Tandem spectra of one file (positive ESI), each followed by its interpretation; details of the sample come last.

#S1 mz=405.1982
86.097 100 C5H12N+
90.056 9
118.088 11
123.046 11
144.066 19 C6H10NO3+
189.090 20 C10H11N3O+•
189.123 36 C8H17N2O3+
199.071 15 C8H11N2O4+
217.082 17 C8H13N2O5+ (C8H16N2O3 lost)
312.155 14 C14H22N3O5+ (C2H7NO3 lost)
ID: C16H29N4O8+; most likely C16H28N4O8 as [M+H]+. No structure assigned. Class: Polypeptides. Retention time: 44 s.
Chance of each structure for C16H28N4O8 [M+H]+: CC(C)CC(NC(=O)C(NC(=O)C(N)CC(=O)O)C(C)O)C(=O)NCC(=O)O (in silico) (0.14); CCC(C)C(NC(=O)C(NC(=O)C(N)CC(=O)O)C(C)O)C(=O)NCC(=O)O (in silico) (0.04); other (0.82)

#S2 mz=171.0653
81.070 15 C6H9+ (C2H2O4 lost)
89.071 20
109.041 25
111.044 100 C6H7O2+ (C2H4O2 lost)
111.081 19
118.047 85
127.052 16
148.977 18
153.055 14 C8H9O3+ (H2O lost)
153.091 18
ID: C8H11O4+; most likely C8H10O4 as [M+H]+. No structure assigned. Retention time: 56 s.

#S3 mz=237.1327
85.029 100 C4H5O2+ (C6H16O4 lost)
87.045 7 C4H7O2+ (C6H14O4 lost)
89.060 21 C4H9O2+ (C6H12O4 lost)
91.039 10 C3H7O3+ (C7H14O3 lost)
97.029 23 C5H5O2+ (C5H16O4 lost)
99.044 7 C5H7O2+ (C5H14O4 lost)
109.029 10 C6H5O2+ (C4H16O4 lost)
127.039 28 C6H7O3+ (C4H14O3 lost)
133.086 10
145.050 29
ID: C10H21O6+; most likely C10H20O6 as [M+H]+. No structure assigned. Class: Organooxygen compounds. Retention time: 77 s.
Chance of each structure for C10H20O6 [M+H]+: Butyl-a-glucopyranoside, CCCCOC1OC(CO)C(O)C(O)C1O (0.11); 2-butan-2-yloxy-6-(hydroxymethyl)oxane-3,4,5-triol, CCC(C)OC1OC(CO)C(O)C(O)C1O (0.05); 2-(hydroxymethyl)-6-(2-methylpropoxy)oxane-3,4,5-triol, CC(C)COC1OC(CO)C(O)C(O)C1O (0.05); other (0.79)

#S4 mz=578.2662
85.029 92 C4H5O2+
91.039 8 C3H7O3+
97.029 22 C5H5O2+
109.030 6
127.039 46 C6H7O3+
145.049 100 C6H9O4+
146.055 6
163.060 37 C6H11O5+
237.137 6
325.112 11 C12H21O10+
ID: C22H44NO16+; most likely C22H40O16 as [M+NH4]+. No structure assigned. Retention time: 95 s.

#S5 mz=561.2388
85.029 100 C4H5O2+
91.040 4
97.029 27 C5H5O2+
109.029 4
123.045 4
127.041 48
139.040 5
145.050 88 C6H9O4+
146.054 4
163.060 25 C6H11O5+
ID: Composition C22H41O16+; not identified further. Class: Organooxygen compounds. Retention time: 96 s.

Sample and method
Listed for the study as a whole: Homo sapiens, environmental samples
MS platform: Orbitrap (Q-Exactive)
Preparation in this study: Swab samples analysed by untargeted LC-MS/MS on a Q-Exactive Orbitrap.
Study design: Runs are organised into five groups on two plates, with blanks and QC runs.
This injection: material: swab
